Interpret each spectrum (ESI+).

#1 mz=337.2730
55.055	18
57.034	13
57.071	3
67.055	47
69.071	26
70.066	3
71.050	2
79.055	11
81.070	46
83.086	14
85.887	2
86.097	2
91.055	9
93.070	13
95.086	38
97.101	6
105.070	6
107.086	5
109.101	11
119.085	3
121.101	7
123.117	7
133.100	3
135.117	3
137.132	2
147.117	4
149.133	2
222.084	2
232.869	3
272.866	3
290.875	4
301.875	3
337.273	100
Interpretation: Composition C21H37O3+; not identified further. May be an in-source fragment. RT 339 s.
Fragment ions: m/z 337.273 precursor | m/z 149.133 C11H17+ | m/z 147.117 C11H15+ | m/z 137.132 C10H17+ | m/z 135.117 C10H15+ | m/z 123.117 C9H15+ | m/z 121.101 C9H13+ | m/z 119.085 C9H11+ | m/z 109.101 C8H13+ | m/z 107.086 C8H11+ | m/z 105.070 C8H9+ | m/z 97.101 C7H13+ | m/z 95.086 C7H11+ | m/z 93.070 C7H9+ | m/z 91.055 C7H7+ | m/z 83.086 C6H11+ | m/z 81.070 C6H9+ | m/z 79.055 C6H7+ | m/z 71.050 C4H7O+ | m/z 69.071 C5H9+ | m/z 67.055 C5H7+ | m/z 57.071 C4H9+ | m/z 57.034 C3H5O+ | m/z 55.055 C4H7+

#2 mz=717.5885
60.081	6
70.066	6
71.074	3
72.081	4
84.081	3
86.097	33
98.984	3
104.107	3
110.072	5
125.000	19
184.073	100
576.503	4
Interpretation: SM 35:1;O2, C40H81N2O6P, [M+H]+; sphingomyelin by its class-specific fragments. Only the total of carbons and double bonds is known. RT 340 s.
Fragment ions: m/z 184.073 C5H15NO4P+ | m/z 125.000 C2H6O4P+ | m/z 86.097 C5H12N+ | m/z 70.066 C4H8N+ | m/z 60.081 C3H10N+

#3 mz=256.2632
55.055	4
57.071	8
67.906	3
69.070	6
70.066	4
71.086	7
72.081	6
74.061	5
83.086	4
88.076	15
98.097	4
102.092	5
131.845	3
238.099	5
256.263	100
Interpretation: Level 3: C16H33NO | [M+H]+ | Palmitamide or isomer | CCCCCCCCCCCCCCCC(N)=O Shorthand FA 16:0 amide. Branching and double-bond position are not determined by this spectrum. Class: Lipids and lipid-like molecules > Fatty Acyls. RT 341 s.
Fragment ions: m/z 256.263 precursor | m/z 102.092 C5H12NO+ | m/z 88.076 C4H10NO+ | m/z 83.086 C6H11+ | m/z 74.061 C3H8NO+ | m/z 71.086 C5H11+ | m/z 69.070 C5H9+ | m/z 57.071 C4H9+ | m/z 55.055 C4H7+

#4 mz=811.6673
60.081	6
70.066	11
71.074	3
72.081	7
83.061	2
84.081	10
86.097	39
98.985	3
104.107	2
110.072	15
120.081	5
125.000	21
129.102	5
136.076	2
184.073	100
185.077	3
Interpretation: Level 3: SM 42:3;O2 | C47H91N2O6P | [M+H]+. Only the total of carbons and double bonds is known. RT 343 s.
Fragment ions: m/z 184.073 C5H15NO4P+ | m/z 129.102 C6H13N2O+ | m/z 125.000 C2H6O4P+ | m/z 120.081 C8H10N+ | m/z 86.097 C5H12N+ | m/z 84.081 C5H10N+ | m/z 72.081 C4H10N+ | m/z 70.066 C4H8N+ | m/z 60.081 C3H10N+

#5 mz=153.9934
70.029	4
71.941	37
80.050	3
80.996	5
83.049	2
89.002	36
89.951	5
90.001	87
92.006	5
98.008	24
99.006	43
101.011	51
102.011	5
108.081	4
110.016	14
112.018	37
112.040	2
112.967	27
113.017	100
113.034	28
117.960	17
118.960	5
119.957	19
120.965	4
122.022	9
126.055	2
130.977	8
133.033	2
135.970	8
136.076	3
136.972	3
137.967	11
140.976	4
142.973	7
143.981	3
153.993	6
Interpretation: Not annotated. RT 343 s.

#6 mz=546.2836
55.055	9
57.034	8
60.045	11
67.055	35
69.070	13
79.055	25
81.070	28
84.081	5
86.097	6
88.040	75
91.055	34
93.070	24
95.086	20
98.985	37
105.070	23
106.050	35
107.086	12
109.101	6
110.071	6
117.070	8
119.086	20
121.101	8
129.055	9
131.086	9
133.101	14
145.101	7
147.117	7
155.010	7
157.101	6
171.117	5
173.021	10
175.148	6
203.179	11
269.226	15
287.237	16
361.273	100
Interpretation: Lipid LPS 20:4 (C26H44NO9P, [M+H]+); chains and positions are not fixed. RT 346 s.
Fragment ions: m/z 361.273 C23H37O3+ | m/z 287.237 C20H31O+ | m/z 269.226 C20H29+ | m/z 203.179 C15H23+ | m/z 175.148 C13H19+ | m/z 173.021 C3H10O6P+ | m/z 171.117 C13H15+ | m/z 157.101 C12H13+ | m/z 155.010 C3H8O5P+ | m/z 147.117 C11H15+ | m/z 145.101 C11H13+ | m/z 133.101 C10H13+ | m/z 131.086 C10H11+ | m/z 129.055 C6H9O3+ | m/z 121.101 C9H13+ | m/z 119.086 C9H11+ | m/z 117.070 C9H9+ | m/z 109.101 C8H13+ | m/z 107.086 C8H11+ | m/z 106.050 C3H8NO3+ | m/z 105.070 C8H9+ | m/z 98.985 H4O4P+ | m/z 95.086 C7H11+ | m/z 93.070 C7H9+ | m/z 91.055 C7H7+ | m/z 88.040 C3H6NO2+ | m/z 86.097 C5H12N+ | m/z 84.081 C5H10N+ | m/z 81.070 C6H9+ | m/z 79.055 C6H7+ | m/z 69.070 C5H9+ | m/z 67.055 C5H7+ | m/z 60.045 C2H6NO+ | m/z 57.034 C3H5O+ | m/z 55.055 C4H7+

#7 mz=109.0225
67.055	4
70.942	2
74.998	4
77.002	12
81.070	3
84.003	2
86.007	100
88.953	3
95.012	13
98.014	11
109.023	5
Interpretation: Unknown. RT 372 s.

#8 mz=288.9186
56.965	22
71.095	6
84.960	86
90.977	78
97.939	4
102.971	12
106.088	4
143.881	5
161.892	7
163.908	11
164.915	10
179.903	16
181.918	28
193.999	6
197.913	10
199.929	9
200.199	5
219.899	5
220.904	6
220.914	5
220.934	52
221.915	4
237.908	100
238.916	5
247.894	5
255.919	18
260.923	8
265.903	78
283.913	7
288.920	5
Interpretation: Not annotated. RT 394 s.

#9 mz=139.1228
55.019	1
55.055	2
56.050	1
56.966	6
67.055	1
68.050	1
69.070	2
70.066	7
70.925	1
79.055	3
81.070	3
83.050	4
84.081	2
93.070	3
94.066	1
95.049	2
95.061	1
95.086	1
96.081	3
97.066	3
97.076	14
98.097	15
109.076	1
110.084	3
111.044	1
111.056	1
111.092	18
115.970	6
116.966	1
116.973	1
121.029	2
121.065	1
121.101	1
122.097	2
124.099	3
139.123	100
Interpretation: Composition C8H15N2+; not identified further. RT 419 s.
Fragment ions: m/z 139.123 precursor | m/z 122.097 C8H12N+ | m/z 111.092 C6H11N2+ | m/z 109.076 C6H9N2+ | m/z 98.097 C6H12N+ | m/z 97.076 C5H9N2+ | m/z 96.081 C6H10N+ | m/z 95.086 C7H11+ | m/z 94.066 C6H8N+ | m/z 93.070 C7H9+ | m/z 84.081 C5H10N+ | m/z 81.070 C6H9+ | m/z 79.055 C6H7+ | m/z 70.066 C4H8N+ | m/z 69.070 C5H9+ | m/z 68.050 C4H6N+ | m/z 67.055 C5H7+ | m/z 56.050 C3H6N+ | m/z 55.055 C4H7+

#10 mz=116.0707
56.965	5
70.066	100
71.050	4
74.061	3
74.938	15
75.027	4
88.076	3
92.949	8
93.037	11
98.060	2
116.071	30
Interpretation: C5H10NO2+; most likely C5H9NO2 as [M+H]+. No structure assigned. RT 443 s.
Structure candidates for C5H9NO2 [M+H]+, most likely first: Proline, O=C(O)C1CCCN1, p=0.48 | other, p=0.52
Fragment ions: m/z 116.071 precursor | m/z 70.066 C4H8N+

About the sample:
Species: Golden Syrian hamster
Mass spectrometer: Q Exactive Plus
Material: spleen
Health: uninfected
Method: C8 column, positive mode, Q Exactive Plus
Treatment: no antibiotics
Project: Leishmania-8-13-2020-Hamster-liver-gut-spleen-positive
